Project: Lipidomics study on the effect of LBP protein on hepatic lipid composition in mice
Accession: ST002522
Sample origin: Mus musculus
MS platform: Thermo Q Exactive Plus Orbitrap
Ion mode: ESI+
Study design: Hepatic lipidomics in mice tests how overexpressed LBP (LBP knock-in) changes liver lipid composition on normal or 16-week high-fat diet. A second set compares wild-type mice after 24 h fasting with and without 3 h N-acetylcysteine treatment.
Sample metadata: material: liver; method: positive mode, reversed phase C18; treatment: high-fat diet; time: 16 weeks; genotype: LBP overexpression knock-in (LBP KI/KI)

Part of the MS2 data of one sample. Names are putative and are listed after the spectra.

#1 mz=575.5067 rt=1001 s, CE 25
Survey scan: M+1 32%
'79.055' '2' C6H7+
'81.071' '17' C6H9+
'83.086' '9' C6H11+
'85.102' '5' C6H13+
'91.055' '1' C7H7+
'93.071' '3' C7H9+
'95.086' '18' C7H11+
'97.065' '1' C6H9O+
'97.102' '7' C7H13+
'107.086' '3' C8H11+
'109.102' '11' C8H13+
'111.118' '2' C8H15+
'121.102' '6' C9H13+
'123.118' '8' C9H15+
'125.133' '1' C9H17+
'133.102' '2' C10H13+
'135.117' '5' C10H15+
'137.133' '4' C10H17+
'143.870' '1'
'147.118' '1' C11H15+
'149.133' '3' C11H17+
'151.149' '2' C11H19+
'153.128' '1' C10H17O+
'161.133' '2' C12H17+
'163.149' '2' C12H19+
'165.165' '1' C12H21+
'175.149' '1' C13H19+
'219.211' '1'
'237.223' '2' C16H29O+
'239.238' '4' C16H31O+
'245.228' '2' C18H29+
'263.238' '6'
'265.254' '2' C18H33O+
'313.276' '1' C19H37O3+
'319.264' '1'
'575.505' '100' precursor
#2 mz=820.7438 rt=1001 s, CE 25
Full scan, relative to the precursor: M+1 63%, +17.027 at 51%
'81.071' '11' C6H9+
'83.086' '11' C6H11+
'85.102' '6' C6H13+
'95.087' '14' C7H11+
'97.102' '6' C7H13+
'109.102' '11' C8H13+
'121.102' '6' C9H13+
'123.117' '8' C9H15+
'135.117' '6' C10H15+
'137.133' '5' C10H17+
'237.222' '6'
'239.238' '10' C16H31O+
'313.274' '8'
'521.459' '20' C33H61O4+
'523.474' '18' C33H63O4+
'547.474' '100'
'549.396' '3'
'549.490' '61' C35H65O4+
'551.408' '3'
'551.505' '94'
'575.505' '24'
'577.517' '9'
#3 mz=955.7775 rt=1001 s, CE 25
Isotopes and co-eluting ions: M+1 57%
'75.101' '1'
'81.071' '1' C6H9+
'83.087' '1' C6H11+
'95.086' '1' C7H11+
'97.102' '1' C7H13+
'109.102' '1' C8H13+
'121.102' '1' C9H13+
'135.118' '1' C10H15+
'238.932' '1'
'238.962' '1'
'353.249' '1'
'575.507' '1'
'597.489' '1' C37H66NaO4+
'601.522' '1'
'603.535' '2' C37H72NaO4+
'623.504' '2' C39H68NaO4+
'625.520' '3' C39H70NaO4+
'651.538' '4'
'653.552' '1' C41H74NaO4+
'673.521' '8' C43H70NaO4+
'675.534' '2'
'699.536' '1' C45H72NaO4+
'955.776' '100' precursor
#4 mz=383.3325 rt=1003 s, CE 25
'81.071' '3' C6H9+
'95.086' '1' C7H11+
'107.050' '1' C7H7O+
'109.102' '1' C8H13+
'135.117' '1' C10H15+
'157.102' '1' C12H13+
'247.243' '1'
'365.323' '1' C27H41+
'383.332' '100' precursor
#5 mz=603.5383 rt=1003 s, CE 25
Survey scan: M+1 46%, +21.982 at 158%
'79.055' '2' C6H7+
'81.071' '13' C6H9+
'83.086' '12' C6H11+
'85.066' '1'
'85.102' '2' C6H13+
'93.071' '4' C7H9+
'95.086' '17' C7H11+
'97.066' '1'
'97.102' '10' C7H13+
'99.081' '1'
'107.086' '4' C8H11+
'109.102' '10' C8H13+
'111.081' '1' C7H11O+
'111.118' '6' C8H15+
'121.102' '10' C9H13+
'123.118' '4' C9H15+
'125.097' '1'
'125.133' '1' C9H17+
'127.113' '1'
'135.117' '10' C10H15+
'137.133' '2' C10H17+
'139.113' '1' C9H15O+
'149.133' '5' C11H17+
'150.877' '1'
'150.892' '1'
'151.149' '2' C11H19+
'153.128' '1' C10H17O+
'163.149' '3' C12H19+
'165.164' '2' C12H21+
'177.165' '1' C13H21+
'191.181' '1'
'247.243' '5' C18H31+
'265.221' '1'
'265.254' '15'
'339.292' '1' C21H39O3+
'603.537' '100' precursor
#6 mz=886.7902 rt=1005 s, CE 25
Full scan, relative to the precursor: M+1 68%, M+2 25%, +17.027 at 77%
'79.055' '8' C6H7+
'81.071' '39' C6H9+
'83.087' '19' C6H11+
'85.102' '8' C6H13+
'93.071' '13' C7H9+
'95.087' '43' C7H11+
'97.102' '12' C7H13+
'107.087' '10' C8H11+
'109.102' '26' C8H13+
'111.118' '6' C8H15+
'121.102' '19' C9H13+
'123.117' '13' C9H15+
'135.117' '17' C10H15+
'149.133' '10' C11H17+
'161.133' '8' C12H17+
'163.149' '10' C12H19+
'261.223' '9' C18H29O+
'263.238' '7'
'265.251' '11'
'289.254' '7' C20H33O+
'313.274' '7'
'337.274' '6'
'339.290' '15'
'563.507' '38' C36H67O4+
'573.491' '9' C37H65O4+
'575.506' '35' C37H67O4+
'577.522' '29' C37H69O4+
'587.506' '100' C38H67O4+
'589.523' '91' C38H69O4+
'591.537' '49' C38H71O4+
'599.506' '48' C39H67O4+
'601.521' '59'
'603.536' '16'
'613.523' '63' C40H69O4+
'615.542' '10' C40H71O4+
'627.540' '16' C41H71O4+
#7 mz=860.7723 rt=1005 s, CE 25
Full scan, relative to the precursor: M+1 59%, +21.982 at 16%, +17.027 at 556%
'81.071' '18' C6H9+
'83.087' '10' C6H11+
'85.102' '5' C6H13+
'93.071' '4' C7H9+
'95.086' '21' C7H11+
'97.102' '8' C7H13+
'107.086' '4'
'109.102' '14' C8H13+
'111.118' '4' C8H15+
'121.102' '11' C9H13+
'123.118' '10' C9H15+
'135.118' '10' C10H15+
'137.133' '6' C10H17+
'149.133' '6' C11H17+
'163.149' '4'
'239.238' '5'
'245.227' '5'
'251.238' '5' C17H31O+
'262.254' '9'
'263.233' '7'
'264.270' '9' C18H34N+
'265.251' '5'
'265.274' '5'
'313.275' '8'
'339.291' '8'
'561.490' '78' C36H65O4+
'563.506' '100' C36H67O4+
'565.521' '7'
'573.490' '12'
'575.506' '87' C37H67O4+
'577.521' '29'
'587.506' '93' C38H67O4+
'589.522' '33' C38H69O4+
'601.522' '36' C39H69O4+
'603.537' '10' C39H71O4+
'604.610' '5' C40H78NO2+
#8 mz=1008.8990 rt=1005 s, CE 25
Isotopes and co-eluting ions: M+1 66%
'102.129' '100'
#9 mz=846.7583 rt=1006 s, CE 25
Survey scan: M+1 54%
'81.071' '17' C6H9+
'83.086' '9' C6H11+
'93.071' '5' C7H9+
'95.086' '16' C7H11+
'97.102' '6' C7H13+
'107.086' '5' C8H11+
'109.102' '11' C8H13+
'121.102' '9' C9H13+
'123.118' '7' C9H15+
'135.118' '9' C10H15+
'137.133' '5' C10H17+
'149.133' '5' C11H17+
'219.212' '3'
'237.222' '7' C16H29O+
'239.238' '5' C16H31O+
'263.237' '8'
'265.254' '3'
'311.259' '3'
'313.275' '6' C19H37O3+
'547.474' '34'
'549.490' '61' C35H65O4+
'551.505' '10'
'573.490' '73' C37H65O4+
'575.506' '100' C37H67O4+
'577.523' '13' C37H69O4+
'579.538' '7' C37H71O4+
'601.522' '11' C39H69O4+
#10 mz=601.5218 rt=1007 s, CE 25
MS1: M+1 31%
'79.055' '3' C6H7+
'81.071' '17' C6H9+
'83.086' '8' C6H11+
'91.055' '1' C7H7+
'93.071' '4' C7H9+
'95.086' '19' C7H11+
'97.066' '1' C6H9O+
'97.102' '7' C7H13+
'105.070' '1' C8H9+
'107.086' '4' C8H11+
'109.102' '11' C8H13+
'111.081' '1' C7H11O+
'111.118' '3' C8H15+
'119.086' '1' C9H11+
'121.102' '8' C9H13+
'123.118' '7' C9H15+
'133.102' '2' C10H13+
'135.117' '7' C10H15+
'137.133' '3' C10H17+
'147.118' '2' C11H15+
'149.133' '4' C11H17+
'151.149' '2' C11H19+
'153.128' '1' C10H17O+
'161.133' '2' C12H17+
'163.149' '3' C12H19+
'165.165' '1' C12H21+
'175.149' '2' C13H19+
'245.227' '2'
'247.243' '2' C18H31+
'263.238' '7'
'265.253' '6'
'319.264' '1' C21H35O2+
'339.291' '1'
'527.486' '2' C36H63O2+
'545.495' '4'
'601.521' '100' precursor
#11 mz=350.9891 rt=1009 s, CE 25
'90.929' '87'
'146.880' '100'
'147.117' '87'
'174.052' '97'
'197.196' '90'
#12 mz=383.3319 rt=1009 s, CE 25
'81.071' '3' C6H9+
'83.086' '1' C6H11+
'95.086' '1' C7H11+
'107.050' '1' C7H7O+
'107.087' '1' C8H11+
'109.103' '1' C8H13+
'157.102' '1' C12H13+
'247.243' '1'
'365.321' '1'
'383.332' '100' precursor

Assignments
1 (575.5067): Precursor ion composition C37H67O4+; no structure assigned. May be an in-source fragment of 2.
2 (820.7438): Lipid: TG 48:2 (C51H94O6, [M+NH4]+).
3 (955.7775): Ion C61H104NaO6+, likely [M+Na]+ of C61H104O6; structure open. Confidence 0.96.
4 (383.3325): Ion formula C27H43O+; adduct and structure open. Class: Steroids and steroid derivatives. Confidence 1.00.
5 (603.5383): Ion C39H71O4+, likely [M+H-H2O]+ of C39H72O5; structure open.
6 (886.7902): Level 3: TG 53:4 | C56H100O6 | [M+NH4]+. Sum composition; the individual chains are not resolved.
7 (860.7723): triacylglycerol; TG 51:3; C54H98O6; [M+NH4]+.
8 (1008.8990): Ion formula C65H118NO6+; adduct and structure open. Confidence 0.95.
9 (846.7583): [M+NH4]+ of TG 50:3, C53H96O6 (rule-based lipid annotation). Only the total of carbons and double bonds is known.
10 (601.5218): Ion C39H69O4+, likely [M+H-H2O]+ of C39H70O5; structure open.
11 (350.9891): No confident match or formula.
12 (383.3319): Ion formula C27H43O+; adduct and structure open. Confidence 1.00.
